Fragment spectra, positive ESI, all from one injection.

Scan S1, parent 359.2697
84.081	5 (C5H10N+)
140.144	100 (C9H18N+)
177.088	3
246.149	30 (C15H20NO2+)
341.259	70 (C22H33N2O+)
359.270	61 (C22H35N2O2+ (precursor))
Call: Level 4: C22H34N2O2 | [M+H]+. Retention 2.4 min.

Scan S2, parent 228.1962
79.055	6 (C6H7+)
81.070	40 (C6H9+)
83.086	35 (C6H11+)
85.065	8 (C5H9O+)
93.070	11 (C7H9+)
95.086	100 (C7H11+)
97.065	10 (C6H9O+)
97.101	27 (C7H13+)
105.070	7 (C8H9+)
107.086	7 (C8H11+)
109.101	65 (C8H13+)
111.081	10 (C7H11O+)
119.086	17 (C9H11+)
121.101	6 (C9H13+)
123.081	5 (C8H11O+)
123.117	6 (C9H15+)
133.101	22 (C10H13+)
135.117	8 (C10H15+)
137.096	10
147.117	11 (C11H15+)
149.133	8 (C11H17+)
151.148	13 (C11H19+)
173.036	8
175.148	77 (C13H19+)
182.041	13
193.159	33 (C13H21O+)
211.170	10 (C13H23O2+)
228.196	15 (C13H26NO2+ (precursor))
Call: The ion is C13H26NO2+. Likely class: Fatty Acyls. (p = 1.00). Retention 3.9 min.

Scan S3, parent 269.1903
81.070	17 (C6H9+)
93.070	24 (C7H9+)
95.049	22 (C6H7O+)
95.086	52 (C7H11+)
105.070	28 (C8H9+)
107.086	26 (C8H11+)
109.101	23 (C8H13+)
119.086	51 (C9H11+)
121.101	20 (C9H13+)
123.081	19 (C8H11O+)
131.086	36 (C10H11+)
133.101	40 (C10H13+)
143.086	25 (C11H11+)
145.101	51 (C11H13+)
147.117	18 (C11H15+)
157.101	39 (C12H13+)
159.117	23 (C12H15+)
169.101	15 (C13H13+)
170.109	17 (C13H14+•)
171.117	60 (C13H15+)
173.133	64 (C13H17+)
185.133	67 (C14H17+)
187.148	20 (C14H19+)
195.117	15 (C15H15+)
199.148	20 (C15H19+)
211.148	20 (C16H19+)
213.127	18 (C15H17O+)
269.191	100 (C19H25O+ (precursor))
Call: The ion is C19H25O+. (p = 1.00). Retention 4.7 min.

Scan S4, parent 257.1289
120.045	4 (C7H6NO+)
140.069	4
167.144	7
184.076	3 (C12H10NO+)
184.112	9 (C13H14N+)
186.115	4
187.088	3
197.084	10 (C13H11NO+•)
199.087	3
200.094	15 (C12H12N2O+•)
201.102	3 (C12H13N2O+)
201.140	10
211.087	3 (C13H11N2O+)
211.123	3 (C14H15N2+)
212.107	21 (C14H14NO+)
213.066	8 (C12H9N2O2+)
213.103	5 (C13H13N2O+)
214.108	8
227.082	6 (C13H11N2O2+)
228.089	44 (C13H12N2O2+•)
229.098	32 (C13H13N2O2+)
229.134	63 (C14H17N2O+)
239.117	8 (C15H15N2O+)
240.102	8 (C15H14NO2+)
241.097	11 (C14H13N2O2+)
242.105	60 (C14H14N2O2+•)
242.130	3
257.129	100 (C15H17N2O2+ (precursor))
Call: The ion is C15H17N2O2+. (p = 1.00). Retention 3.2 min.

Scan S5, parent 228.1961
81.070	38 (C6H9+)
83.086	35 (C6H11+)
91.054	6 (C7H7+)
93.070	14 (C7H9+)
95.086	100 (C7H11+)
97.065	6 (C6H9O+)
97.101	24 (C7H13+)
105.070	6 (C8H9+)
107.086	7 (C8H11+)
109.101	59 (C8H13+)
111.081	11 (C7H11O+)
119.086	16 (C9H11+)
123.117	9 (C9H15+)
133.101	25 (C10H13+)
135.117	8 (C10H15+)
137.096	7
140.143	9 (C9H18N+)
147.117	12 (C11H15+)
149.133	6 (C11H17+)
151.112	6 (C10H15O+)
151.148	12 (C11H19+)
163.146	24
163.940	11
175.148	76 (C13H19+)
181.951	7
193.159	31 (C13H21O+)
211.170	8 (C13H23O2+)
228.196	17 (C13H26NO2+ (precursor))
Call: The ion is C13H26NO2+. Likely class: Fatty Acyls. (p = 1.00). Retention 3.8 min.

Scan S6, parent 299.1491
81.034	3
83.049	25 (C5H7O+)
85.029	22 (C4H5O2+)
87.044	9 (C4H7O2+)
91.039	2
91.054	3
99.044	8 (C5H7O2+)
103.039	9 (C4H7O3+)
107.086	53 (C8H11+)
111.044	27 (C6H7O2+)
119.086	5 (C9H11+)
129.055	41 (C6H9O3+)
135.080	100 (C9H11O+)
147.065	22 (C6H11O4+)
165.076	15 (C6H13O5+)
Call: Ion C15H23O6+, likely [M+H]+ of C15H22O6; structure open. (p = 0.98). Retention 2.8 min.
Structure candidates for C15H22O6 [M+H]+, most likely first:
Cc1ccc(C2OCC(O)C(C(O)C(O)CO)O2)cc1C 0.17
Cc1ccc(C2OC(CO)C(O)C(C(O)CO)O2)cc1C 0.08
Cc1ccc(C2OCC(O)C(C(O)C(O)CO)O2)c(C)c1 0.06
other 0.69

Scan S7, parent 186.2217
84.960	19
85.101	100 (C6H13+)
85.963	4
93.036	3
99.117	8 (C7H15+)
102.970	2
113.133	5 (C8H17+)
135.008	2
163.002	5
163.115	4
186.222	36 (C12H28N+ (precursor))
Call: The ion is C12H28N+. Likely class: Organonitrogen compounds. (p = 0.99). Retention 3.5 min.

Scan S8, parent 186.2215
84.960	31
85.101	100 (C6H13+)
85.963	5
91.904	3
97.101	3
97.952	3
99.117	9 (C7H15+)
102.970	5
113.132	6 (C8H17+)
116.997	5
124.120	9
134.012	3
135.008	3
142.840	3
151.163	2
163.002	4
186.222	45 (C12H28N+ (precursor))
Call: The ion is C12H28N+. Likely class: Organonitrogen compounds. (p = 0.99). Retention 3.6 min.

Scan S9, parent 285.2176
81.070	1 (C6H9+)
85.939	1
123.117	11 (C9H15+)
128.071	1 (C6H10NO2+)
140.144	10 (C9H18N+)
146.081	1 (C6H12NO3+)
166.122	1
184.133	12 (C10H18NO2+)
196.121	1
206.265	1
212.128	12 (C11H18NO3+)
246.992	1
257.223	5 (C14H29N2O2+)
257.842	1
268.192	4
285.218	100 (C15H29N2O3+ (precursor))
Call: Best ion formula, uncertain: C15H29N2O3+. (p = 0.81). Retention 1.2 min.

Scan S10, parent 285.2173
81.070	1 (C6H9+)
84.081	1 (C5H10N+)
101.059	1 (C5H9O2+)
123.117	12 (C9H15+)
128.070	2 (C6H10NO2+)
140.143	11 (C9H18N+)
166.122	1 (C10H16NO+)
184.133	12 (C10H18NO2+)
212.128	10 (C11H18NO3+)
240.151	1
257.223	4 (C14H29N2O2+)
268.192	3 (C15H26NO3+)
285.218	100 (C15H29N2O3+ (precursor))
Call: Best ion formula, uncertain: C15H29N2O3+. (p = 0.81). Retention 1.1 min.

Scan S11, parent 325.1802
81.070	2
91.054	3
93.070	3
95.086	3
105.034	27 (C7H5O+)
105.070	2
107.049	100 (C7H7O+)
109.101	3
111.080	7 (C7H11O+)
121.029	14 (C7H5O2+)
121.065	8 (C8H9O+)
133.065	6 (C9H9O+)
145.065	11 (C10H9O+)
147.081	7 (C10H11O+)
149.060	60 (C9H9O2+)
155.071	3
159.081	5 (C11H11O+)
165.055	7 (C9H9O3+)
187.039	10 (C11H7O3+)
187.112	27 (C13H15O+)
189.127	3
201.128	5 (C14H17O+)
205.122	67 (C13H17O2+)
209.097	12 (C15H13O+)
219.139	6 (C14H19O2+)
277.219	3
307.169	3
325.180	31 (C21H25O3+ (precursor))
Call: The ion is C21H25O3+. (p = 0.99). Retention 4.8 min.

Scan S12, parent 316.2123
81.070	5 (C6H9+)
84.081	3
102.092	100 (C5H12NO+)
115.039	5 (C5H7O3+)
123.117	22 (C9H15+)
128.107	4
149.060	5 (C9H9O2+)
150.063	3
316.213	57 (C16H30NO5+ (precursor))
Call: Ion C16H30NO5+, likely [M+H]+ of C16H29NO5; structure open. Likely class: Fatty Acyls. (p = 0.90). Retention 2.1 min.
Structure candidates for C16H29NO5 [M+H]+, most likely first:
COC(=O)CCC(=O)OCCN1C(C)(C)CC(O)CC1(C)C 0.11
CC1(C)CC(OC(=O)CCCC(=O)O)CC(C)(C)N1CCO (in silico) 0.03
COC(=O)CCC(=O)OC1CC(C)(C)N(CCO)C(C)(C)C1 (in silico) 0.03
other 0.83

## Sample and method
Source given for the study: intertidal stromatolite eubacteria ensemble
MS platform: Q Exactive
Preparation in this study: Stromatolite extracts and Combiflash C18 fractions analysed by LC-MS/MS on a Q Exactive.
Run details: setting: intertidal pool
Data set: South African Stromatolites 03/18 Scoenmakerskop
